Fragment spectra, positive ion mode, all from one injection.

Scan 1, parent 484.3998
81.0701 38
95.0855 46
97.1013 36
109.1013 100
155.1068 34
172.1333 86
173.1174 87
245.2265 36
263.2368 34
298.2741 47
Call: Ion formula probably C28H54NO5+. (p = 0.90). Observed at 11.5 min.
Peak formulas, by exact mass: 298.2741 C18H36NO2+ loss of C10H18O3; 263.2368 C18H31O+; 245.2265 C18H29+; 173.1174 C9H17O3+; 172.1333 C9H18NO2+; 155.1068 C9H15O2+; 109.1013 C8H13+; 97.1013 C7H13+; 95.0855 C7H11+; 81.0701 C6H9+

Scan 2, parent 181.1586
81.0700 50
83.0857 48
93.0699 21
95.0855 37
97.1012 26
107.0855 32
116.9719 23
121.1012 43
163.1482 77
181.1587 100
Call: The ion is C12H21O+. (p = 1.00). Observed at 11.4 min.
Peak formulas, by exact mass: 181.1587 C12H21O+ precursor; 163.1482 C12H19+ loss of H2O; 121.1012 C9H13+ loss of C3H8O; 107.0855 C8H11+ loss of C4H10O; 97.1012 C7H13+ loss of C5H8O; 95.0855 C7H11+ loss of C5H10O; 93.0699 C7H9+ loss of C5H12O; 83.0857 C6H11+ loss of C6H10O; 81.0700 C6H9+ loss of C6H12O

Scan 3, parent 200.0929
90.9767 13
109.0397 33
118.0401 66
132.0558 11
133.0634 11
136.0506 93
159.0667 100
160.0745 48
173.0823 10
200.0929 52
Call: The ion is C10H10N5+. (p = 0.93). Observed at 12.6 min.
Peak formulas, by exact mass: 200.0929 C10H10N5+ precursor; 173.0823 C9H9N4+ loss of HCN; 160.0745 C8H8N4+•; 159.0667 C8H7N4+ loss of C2H3N; 133.0634 C7H7N3+•; 132.0558 C7H6N3+ loss of C3H4N2; 118.0401 C6H4N3+ loss of C4H6N2

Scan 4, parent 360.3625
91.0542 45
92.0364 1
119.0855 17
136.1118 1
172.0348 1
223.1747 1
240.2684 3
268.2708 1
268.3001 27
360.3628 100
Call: The ion is C25H46N+. (p = 1.00). Observed at 12.4 min.
Peak formulas, by exact mass: 360.3628 C25H46N+ precursor; 268.3001 C18H38N+ loss of C7H8; 240.2684 C16H34N+ loss of C9H12; 119.0855 C9H11+; 91.0542 C7H7+

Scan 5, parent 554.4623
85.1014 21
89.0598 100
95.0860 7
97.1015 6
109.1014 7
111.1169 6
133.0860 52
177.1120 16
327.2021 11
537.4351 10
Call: Ion C29H64NO8+, likely [M+NH4]+ of C29H60O8; structure open. (p = 0.96). Observed at 11.6 min.
Chance of each structure for C29H60O8 [M+NH4]+: 0.48 CCCCCCCCCCCCCCCOCCOCCOCCOCCOCCOCCOCCO; 0.52 other
Peak formulas, by exact mass: 537.4351 C29H61O8+ loss of NH3; 327.2021 C14H31O8+; 111.1169 C8H15+; 109.1014 C8H13+; 97.1015 C7H13+; 95.0860 C7H11+; 85.1014 C6H13+

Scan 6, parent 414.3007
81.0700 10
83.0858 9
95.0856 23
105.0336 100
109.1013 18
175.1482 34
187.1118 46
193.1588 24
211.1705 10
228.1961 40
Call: The ion is C26H40NO3+. (p = 0.99). Observed at 11.7 min.
Peak formulas, by exact mass: 228.1961 C13H26NO2+ loss of C13H14O; 193.1588 C13H21O+; 187.1118 C13H15O+; 175.1482 C13H19+; 109.1013 C8H13+; 105.0336 C7H5O+; 95.0856 C7H11+; 83.0858 C6H11+; 81.0700 C6H9+

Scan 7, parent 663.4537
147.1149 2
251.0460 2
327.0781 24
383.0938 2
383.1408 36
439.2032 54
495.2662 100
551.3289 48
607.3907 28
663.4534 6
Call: Level 2: Tris(2,4-di-tert-butylphenyl)phosphate | C42H63O4P | [M+H]+ | CC(C)(C)c1ccc(OP(=O)(Oc2ccc(C(C)(C)C)cc2C(C)(C)C)Oc2ccc(C(C)(C)C)cc2C(C)(C)C)c(C(C)(C)C)c1. Observed at 13.0 min.
Peak formulas, by exact mass: 663.4534 C42H64O4P+ precursor; 607.3907 C38H56O4P+ loss of C4H8; 551.3289 C34H48O4P+ loss of C8H16; 495.2662 C30H40O4P+ loss of C12H24; 439.2032 C26H32O4P+; 383.1408 C22H24O4P+

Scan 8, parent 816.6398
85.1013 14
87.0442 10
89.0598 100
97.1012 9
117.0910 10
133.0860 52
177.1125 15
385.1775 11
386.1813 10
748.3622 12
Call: Ion C42H90NO13+, likely [M+NH4]+ of C42H86O13; structure open. (p = 0.94). Observed at 12.5 min.
Chance of each structure for C42H86O13 [M+NH4]+: 0.30 CCCCCCCCCCCCCCCCCCOCCOCCOCCOCCOCCOCCOCCOCCOCCOCCOCCOCCO; 0.70 other
Peak formulas, by exact mass: 177.1125 C8H17O4+; 133.0860 C6H13O3+; 117.0910 C6H13O2+; 97.1012 C7H13+; 89.0598 C4H9O2+; 87.0442 C4H7O2+; 85.1013 C6H13+

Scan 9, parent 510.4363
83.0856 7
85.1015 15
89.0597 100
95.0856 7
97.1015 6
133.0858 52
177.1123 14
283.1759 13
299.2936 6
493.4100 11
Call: Ion C27H60NO7+, likely [M+NH4]+ of C27H56O7; structure open. (p = 0.97). Observed at 11.6 min.
Chance of each structure for C27H56O7 [M+NH4]+: 0.50 CCCCCCCCCCCCCCCOCCOCCOCCOCCOCCOCCO; 0.50 other
Peak formulas, by exact mass: 493.4100 C27H57O7+ loss of NH3; 283.1759 C12H27O7+; 97.1015 C7H13+; 95.0856 C7H11+; 85.1015 C6H13+; 83.0856 C6H11+

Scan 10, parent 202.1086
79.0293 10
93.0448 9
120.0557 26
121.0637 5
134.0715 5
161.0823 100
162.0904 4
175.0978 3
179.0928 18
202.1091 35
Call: The ion is C10H12N5+. (p = 0.99). Observed at 12.6 min.
Peak formulas, by exact mass: 202.1091 C10H12N5+ precursor; 161.0823 C8H9N4+ loss of C2H3N; 134.0715 C7H8N3+ loss of C3H4N2; 120.0557 C6H6N3+ loss of C4H6N2; 93.0448 C5H5N2+ loss of C5H7N3; 79.0293 C4H3N2+ loss of C6H9N3

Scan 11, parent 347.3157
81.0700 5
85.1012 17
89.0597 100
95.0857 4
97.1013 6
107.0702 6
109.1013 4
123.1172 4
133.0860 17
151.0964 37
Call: The ion is C20H43O4+. Class: Organooxygen compounds. (p = 1.00). Observed at 11.4 min.
Peak formulas, by exact mass: 151.0964 C6H15O4+ loss of C14H28; 109.1013 C8H13+; 107.0702 C4H11O3+; 97.1013 C7H13+; 85.1012 C6H13+; 81.0700 C6H9+

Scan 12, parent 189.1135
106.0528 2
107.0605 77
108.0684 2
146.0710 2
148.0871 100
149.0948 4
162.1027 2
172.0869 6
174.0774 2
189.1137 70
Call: The ion is C10H13N4+. (p = 0.99). Observed at 12.9 min.
Peak formulas, by exact mass: 189.1137 C10H13N4+ precursor; 172.0869 C10H10N3+ loss of NH3; 148.0871 C8H10N3+ loss of C2H3N; 107.0605 C6H7N2+ loss of C4H6N2

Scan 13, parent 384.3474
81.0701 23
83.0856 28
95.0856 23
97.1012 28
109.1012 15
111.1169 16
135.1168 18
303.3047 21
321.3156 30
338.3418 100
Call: Ion C23H46NO3+, likely [M+H]+ of C23H45NO3; structure open. (p = 0.98). Observed at 11.5 min.
Chance of each structure for C23H45NO3 [M+H]+: 0.14 23-amino-23-oxotricosanoic acid, NC(=O)CCCCCCCCCCCCCCCCCCCCCC(=O)O; 0.86 other
Peak formulas, by exact mass: 338.3418 C22H44NO+ loss of CH2O2; 321.3156 C22H41O+ loss of CH5NO2; 303.3047 C22H39+ loss of CH7NO3; 135.1168 C10H15+; 111.1169 C8H15+; 109.1012 C8H13+; 97.1012 C7H13+; 95.0856 C7H11+; 83.0856 C6H11+; 81.0701 C6H9+

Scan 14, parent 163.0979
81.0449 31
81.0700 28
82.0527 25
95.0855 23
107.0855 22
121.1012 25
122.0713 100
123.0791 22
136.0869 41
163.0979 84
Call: The ion is C8H11N4+. (p = 1.00). Observed at 11.4 min.
Peak formulas, by exact mass: 163.0979 C8H11N4+ precursor; 136.0869 C7H10N3+ loss of HCN; 123.0791 C6H9N3+•; 122.0713 C6H8N3+ loss of C2H3N; 81.0700 C6H9+ loss of C2H2N4; 81.0449 C4H5N2+ loss of C4H6N2

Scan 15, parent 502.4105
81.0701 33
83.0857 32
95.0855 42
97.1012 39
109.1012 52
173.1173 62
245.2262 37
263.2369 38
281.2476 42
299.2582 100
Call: The ion is C28H56NO6+. (p = 0.95). Observed at 11.7 min.
Peak formulas, by exact mass: 299.2582 C18H35O3+; 281.2476 C18H33O2+; 263.2369 C18H31O+; 245.2262 C18H29+; 173.1173 C9H17O3+; 109.1012 C8H13+; 97.1012 C7H13+; 95.0855 C7H11+; 83.0857 C6H11+; 81.0701 C6H9+

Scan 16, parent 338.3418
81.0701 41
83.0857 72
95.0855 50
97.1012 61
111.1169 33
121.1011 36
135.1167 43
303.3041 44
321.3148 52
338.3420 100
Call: The ion is C22H44NO+. (p = 1.00). Observed at 11.5 min.
Peak formulas, by exact mass: 338.3420 C22H44NO+ precursor; 321.3148 C22H41O+ loss of NH3; 303.3041 C22H39+ loss of H2O + NH3; 135.1167 C10H15+; 121.1011 C9H13+; 111.1169 C8H15+; 97.1012 C7H13+; 95.0855 C7H11+; 83.0857 C6H11+; 81.0701 C6H9+

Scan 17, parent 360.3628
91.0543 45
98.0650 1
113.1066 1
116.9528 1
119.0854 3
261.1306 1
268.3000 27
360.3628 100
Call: Cetalkonium, CCCCCCCCCCCCCCCC[N+](C)(C)Cc1ccccc1 or a close isomer (C25H46N, [M]+). (p = 0.97). Observed at 13.0 min.
Chance of each structure for C25H46N [M]+: 0.97 Cetalkonium, CCCCCCCCCCCCCCCC[N+](C)(C)Cc1ccccc1; 0.03 other
Peak formulas, by exact mass: 360.3628 C25H46N+ precursor; 268.3000 C18H38N+ loss of C7H8; 119.0854 C9H11+; 91.0543 C7H7+

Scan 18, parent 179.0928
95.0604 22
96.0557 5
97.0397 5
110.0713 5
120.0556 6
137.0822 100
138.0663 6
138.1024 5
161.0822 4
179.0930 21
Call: The ion is C8H11N4O+. (p = 0.96). Observed at 11.6 min.
Peak formulas, by exact mass: 179.0930 C8H11N4O+ precursor; 161.0822 C8H9N4+ loss of H2O; 138.0663 C6H8N3O+ loss of C2H3N; 137.0822 C6H9N4+ loss of C2H2O; 120.0556 C6H6N3+ loss of C2H5NO; 110.0713 C5H8N3+ loss of C3H3NO; 97.0397 C4H5N2O+ loss of C4H6N2; 96.0557 C4H6N3+ loss of C4H5NO; 95.0604 C5H7N2+ loss of C3H4N2O

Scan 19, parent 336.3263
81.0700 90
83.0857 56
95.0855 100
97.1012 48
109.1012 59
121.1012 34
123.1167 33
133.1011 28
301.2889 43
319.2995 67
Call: Ion C22H42NO+, likely [M+H]+ of C22H41NO; structure open. (p = 0.95). Observed at 11.8 min.
Peak formulas, by exact mass: 319.2995 C22H39O+ loss of NH3; 301.2889 C22H37+ loss of H2O + NH3; 133.1011 C10H13+; 123.1167 C9H15+; 121.1012 C9H13+; 109.1012 C8H13+; 97.1012 C7H13+; 95.0855 C7H11+; 83.0857 C6H11+; 81.0700 C6H9+

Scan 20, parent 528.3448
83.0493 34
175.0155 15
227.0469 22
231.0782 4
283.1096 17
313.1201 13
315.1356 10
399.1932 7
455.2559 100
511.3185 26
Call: Ion C28H51NO6P+, likely [M+NH4]+ of C28H47O6P; structure open. (p = 0.92). Observed at 11.5 min.
Peak formulas, by exact mass: 511.3185 C28H48O6P+ loss of NH3; 455.2559 C24H40O6P+ loss of C4H11N; 399.1932 C20H32O6P+ loss of C8H19N; 315.1356 C15H24O5P+; 313.1201 C15H22O5P+; 283.1096 C14H20O4P+; 231.0782 C10H16O4P+; 227.0469 C10H12O4P+; 175.0155 C6H8O4P+; 83.0493 C5H7O+

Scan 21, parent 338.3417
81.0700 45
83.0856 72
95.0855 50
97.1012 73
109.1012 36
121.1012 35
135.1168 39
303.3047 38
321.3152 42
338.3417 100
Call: The ion is C22H44NO+. May be an in-source fragment. (p = 1.00). Observed at 12.5 min.
Peak formulas, by exact mass: 338.3417 C22H44NO+ precursor; 321.3152 C22H41O+ loss of NH3; 303.3047 C22H39+ loss of H2O + NH3; 135.1168 C10H15+; 121.1012 C9H13+; 109.1012 C8H13+; 97.1012 C7H13+; 95.0855 C7H11+; 83.0856 C6H11+; 81.0700 C6H9+

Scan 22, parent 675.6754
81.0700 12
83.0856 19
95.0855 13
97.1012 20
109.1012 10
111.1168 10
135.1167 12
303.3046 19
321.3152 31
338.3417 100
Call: The ion is C44H87N2O2+. (p = 0.99). Observed at 12.5 min.
Peak formulas, by exact mass: 338.3417 C22H44NO+; 321.3152 C22H41O+; 303.3046 C22H39+; 135.1167 C10H15+; 111.1168 C8H15+; 109.1012 C8H13+; 97.1012 C7H13+; 95.0855 C7H11+; 83.0856 C6H11+; 81.0700 C6H9+

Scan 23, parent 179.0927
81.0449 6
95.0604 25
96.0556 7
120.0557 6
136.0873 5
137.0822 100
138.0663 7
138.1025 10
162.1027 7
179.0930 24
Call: The ion is C8H11N4O+. (p = 0.96). Observed at 12.3 min.
Peak formulas, by exact mass: 179.0930 C8H11N4O+ precursor; 138.0663 C6H8N3O+ loss of C2H3N; 137.0822 C6H9N4+ loss of C2H2O; 136.0873 C7H10N3+ loss of HNCO; 120.0557 C6H6N3+ loss of C2H5NO; 96.0556 C4H6N3+ loss of C4H5NO; 95.0604 C5H7N2+ loss of C3H4N2O; 81.0449 C4H5N2+ loss of C4H6N2O

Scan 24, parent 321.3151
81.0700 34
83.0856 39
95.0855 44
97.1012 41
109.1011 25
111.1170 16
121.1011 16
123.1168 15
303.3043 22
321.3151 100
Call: The ion is C22H41O+. May be an in-source fragment. (p = 1.00). Observed at 12.5 min.
Peak formulas, by exact mass: 321.3151 C22H41O+ precursor; 303.3043 C22H39+ loss of H2O; 123.1168 C9H15+ loss of C13H26O; 121.1011 C9H13+; 111.1170 C8H15+; 109.1011 C8H13+; 97.1012 C7H13+; 95.0855 C7H11+; 83.0856 C6H11+; 81.0700 C6H9+

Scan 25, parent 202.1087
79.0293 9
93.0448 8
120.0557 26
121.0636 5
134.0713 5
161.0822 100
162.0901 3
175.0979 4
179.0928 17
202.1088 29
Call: The ion is C10H12N5+. (p = 0.99). Observed at 11.6 min.
Peak formulas, by exact mass: 202.1088 C10H12N5+ precursor; 161.0822 C8H9N4+ loss of C2H3N; 134.0713 C7H8N3+ loss of C3H4N2; 120.0557 C6H6N3+ loss of C4H6N2; 93.0448 C5H5N2+ loss of C5H7N3; 79.0293 C4H3N2+ loss of C6H9N3

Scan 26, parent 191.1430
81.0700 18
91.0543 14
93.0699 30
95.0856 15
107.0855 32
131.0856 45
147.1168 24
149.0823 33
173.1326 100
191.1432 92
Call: The ion is C13H19O+. (p = 1.00). Observed at 11.4 min.
Peak formulas, by exact mass: 191.1432 C13H19O+ precursor; 173.1326 C13H17+ loss of H2O; 147.1168 C11H15+ loss of C2H4O; 131.0856 C10H11+ loss of C3H8O; 107.0855 C8H11+ loss of C5H8O; 95.0856 C7H11+ loss of C6H8O; 93.0699 C7H9+ loss of C6H10O; 91.0543 C7H7+ loss of C6H12O; 81.0700 C6H9+ loss of C7H10O

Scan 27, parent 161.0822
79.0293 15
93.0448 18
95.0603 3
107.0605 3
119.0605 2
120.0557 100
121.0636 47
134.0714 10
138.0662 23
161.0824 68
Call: The ion is C8H9N4+. (p = 1.00). Observed at 11.9 min.
Peak formulas, by exact mass: 161.0824 C8H9N4+ precursor; 134.0714 C7H8N3+ loss of HCN; 121.0636 C6H7N3+•; 120.0557 C6H6N3+ loss of C2H3N; 93.0448 C5H5N2+ loss of C3H4N2; 79.0293 C4H3N2+ loss of C4H6N2

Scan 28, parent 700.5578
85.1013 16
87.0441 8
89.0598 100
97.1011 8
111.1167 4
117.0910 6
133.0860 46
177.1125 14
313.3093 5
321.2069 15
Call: Ion C36H78NO11+, likely [M+NH4]+ of C36H74O11; structure open. (p = 0.95). Observed at 11.8 min.
Chance of each structure for C36H74O11 [M+NH4]+: 0.50 CCCCCCCCCCCCCCCCOCCOCCOCCOCCOCCOCCOCCOCCOCCOCCO; 0.50 other
Peak formulas, by exact mass: 321.2069 C19H29O4+; 313.3093 C20H41O2+; 177.1125 C8H17O4+; 133.0860 C6H13O3+; 117.0910 C6H13O2+; 111.1167 C8H15+; 97.1011 C7H13+; 89.0598 C4H9O2+; 87.0441 C4H7O2+; 85.1013 C6H13+

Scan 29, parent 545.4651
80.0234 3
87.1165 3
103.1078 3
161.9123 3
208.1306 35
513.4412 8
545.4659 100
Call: Unknown. Observed at 12.2 min.

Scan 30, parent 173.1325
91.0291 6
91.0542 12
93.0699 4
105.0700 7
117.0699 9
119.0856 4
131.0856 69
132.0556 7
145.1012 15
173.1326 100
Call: The ion is C13H17+. (p = 0.99). Observed at 11.4 min.
Peak formulas, by exact mass: 173.1326 C13H17+ precursor; 145.1012 C11H13+ loss of C2H4; 131.0856 C10H11+ loss of C3H6; 119.0856 C9H11+ loss of C4H6; 117.0699 C9H9+ loss of C4H8; 105.0700 C8H9+ loss of C5H8; 93.0699 C7H9+ loss of C6H8; 91.0542 C7H7+ loss of C6H10

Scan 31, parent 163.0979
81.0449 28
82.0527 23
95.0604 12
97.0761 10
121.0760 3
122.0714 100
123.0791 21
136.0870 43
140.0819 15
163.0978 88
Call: The ion is C8H11N4+. (p = 1.00). Observed at 12.7 min.
Peak formulas, by exact mass: 163.0978 C8H11N4+ precursor; 136.0870 C7H10N3+ loss of HCN; 123.0791 C6H9N3+•; 122.0714 C6H8N3+ loss of C2H3N; 97.0761 C5H9N2+ loss of C3H2N2; 95.0604 C5H7N2+ loss of C3H4N2; 81.0449 C4H5N2+ loss of C4H6N2

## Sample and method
Source given for the study: environmental samples
Instrument: Q Exactive
Method: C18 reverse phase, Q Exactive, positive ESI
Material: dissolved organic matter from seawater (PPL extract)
Extract: solid phase extraction (PPL), methanol
Title: Lab ETNP 2017 and 2018
Accession: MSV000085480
